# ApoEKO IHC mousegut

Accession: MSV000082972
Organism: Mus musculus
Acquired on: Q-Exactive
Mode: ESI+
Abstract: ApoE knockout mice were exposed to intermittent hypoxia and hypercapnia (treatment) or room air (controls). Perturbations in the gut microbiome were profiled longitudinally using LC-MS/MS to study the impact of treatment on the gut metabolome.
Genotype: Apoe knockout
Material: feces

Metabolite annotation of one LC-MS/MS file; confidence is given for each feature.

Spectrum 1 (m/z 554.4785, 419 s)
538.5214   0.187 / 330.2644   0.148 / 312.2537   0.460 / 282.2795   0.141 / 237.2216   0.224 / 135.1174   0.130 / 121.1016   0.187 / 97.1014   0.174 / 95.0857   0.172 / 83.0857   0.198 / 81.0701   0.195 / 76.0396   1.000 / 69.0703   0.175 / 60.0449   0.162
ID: Composition C33H64NO5+; not identified further. Confidence 1.00.
Peak formulas, by exact mass: 330.2644 C18H36NO4+; 312.2537 C18H34NO3+; 282.2795 C18H36NO+; 237.2216 C16H29O+; 135.1174 C10H15+; 121.1016 C9H13+; 97.1014 C7H13+; 95.0857 C7H11+; 83.0857 C6H11+; 81.0701 C6H9+; 76.0396 C2H6NO2+; 69.0703 C5H9+; 60.0449 C2H6NO+

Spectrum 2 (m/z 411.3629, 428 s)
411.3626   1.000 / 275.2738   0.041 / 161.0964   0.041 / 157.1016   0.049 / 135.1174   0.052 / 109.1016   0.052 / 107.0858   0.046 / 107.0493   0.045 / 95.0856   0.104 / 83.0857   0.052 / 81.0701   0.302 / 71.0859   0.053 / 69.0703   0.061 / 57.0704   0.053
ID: Likely formula C29H46O ([M+H]+, ion C29H47O+). Class: Steroids and steroid derivatives. Confidence 0.85.
Candidates for C29H46O [M+H]+, with the chance of each: 45% Stigmasta-3,5-dien-7-one, CCC(CCC(C)C1CCC2C3C(=O)C=C4C=CCCC4(C)C3CCC12C)C(C)C; 14% CCC(CCC(C)C1CCC2C3CC=C4CC(=O)C=CC4(C)C3CCC12C)C(C)C; 5% CCC(CCC(C)C1CCC2C3CC(=O)C4=CC=CCC4(C)C3CCC12C)C(C)C; 3% 5DFB5B8A-B23B-476A-A16D-E3081D5A7195, CCC(CCC(C)C1CCC2C3CCC4=CC=CC(=O)C4(C)C3CCC12C)C(C)C; 33% not listed
Peak formulas, by exact mass: 411.3626 C29H47O+ (precursor); 275.2738 C20H35+; 161.0964 C11H13O+; 157.1016 C12H13+; 135.1174 C10H15+; 109.1016 C8H13+; 107.0858 C8H11+; 107.0493 C7H7O+; 95.0856 C7H11+; 83.0857 C6H11+; 81.0701 C6H9+; 71.0859 C5H11+; 69.0703 C5H9+; 57.0704 C4H9+

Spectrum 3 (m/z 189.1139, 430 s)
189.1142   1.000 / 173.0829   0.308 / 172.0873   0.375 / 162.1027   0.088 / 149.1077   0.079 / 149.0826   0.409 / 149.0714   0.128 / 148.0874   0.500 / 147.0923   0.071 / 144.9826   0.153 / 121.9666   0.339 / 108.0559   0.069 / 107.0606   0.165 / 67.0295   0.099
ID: Best ion formula, uncertain: C10H13N4+. Another ion of the same compound would help confirm this. Confidence 0.84.
Peak formulas, by exact mass: 189.1142 C10H13N4+ (precursor); 173.0829 C9H9N4+; 172.0873 C10H10N3+; 162.1027 C9H12N3+; 149.1077 C9H13N2+; 149.0826 C7H9N4+; 148.0874 C8H10N3+; 147.0923 C9H11N2+; 108.0559 C5H6N3+; 107.0606 C6H7N2+; 67.0295 C3H3N2+

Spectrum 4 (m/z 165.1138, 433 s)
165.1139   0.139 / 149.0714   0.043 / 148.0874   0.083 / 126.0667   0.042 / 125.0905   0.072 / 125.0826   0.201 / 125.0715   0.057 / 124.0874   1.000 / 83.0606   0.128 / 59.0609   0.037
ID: Composition C8H13N4+; not identified further. Confidence 1.00.
Peak formulas, by exact mass: 165.1139 C8H13N4+ (precursor); 148.0874 C8H10N3+; 125.0826 C5H9N4+; 124.0874 C6H10N3+; 83.0606 C4H7N2+

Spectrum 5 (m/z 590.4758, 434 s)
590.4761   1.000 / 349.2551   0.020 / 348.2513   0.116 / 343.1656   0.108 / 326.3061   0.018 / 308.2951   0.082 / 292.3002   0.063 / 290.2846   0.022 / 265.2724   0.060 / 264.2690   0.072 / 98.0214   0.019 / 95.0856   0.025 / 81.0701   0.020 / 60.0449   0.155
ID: Likely formula C34H65NO5 ([M+Na]+, ion C34H65NNaO5+). Class: Carboxylic acids and derivatives. Another ion of the same compound would help confirm this. Confidence 0.92.
Peak formulas, by exact mass: 590.4761 C34H65NNaO5+ (precursor); 348.2513 C19H35NNaO3+; 326.3061 C20H40NO2+; 308.2951 C20H38NO+; 292.3002 C20H38N+; 290.2846 C20H36N+; 264.2690 C18H34N+; 98.0214 C2H5NNaO2+; 95.0856 C7H11+; 81.0701 C6H9+; 60.0449 C2H6NO+
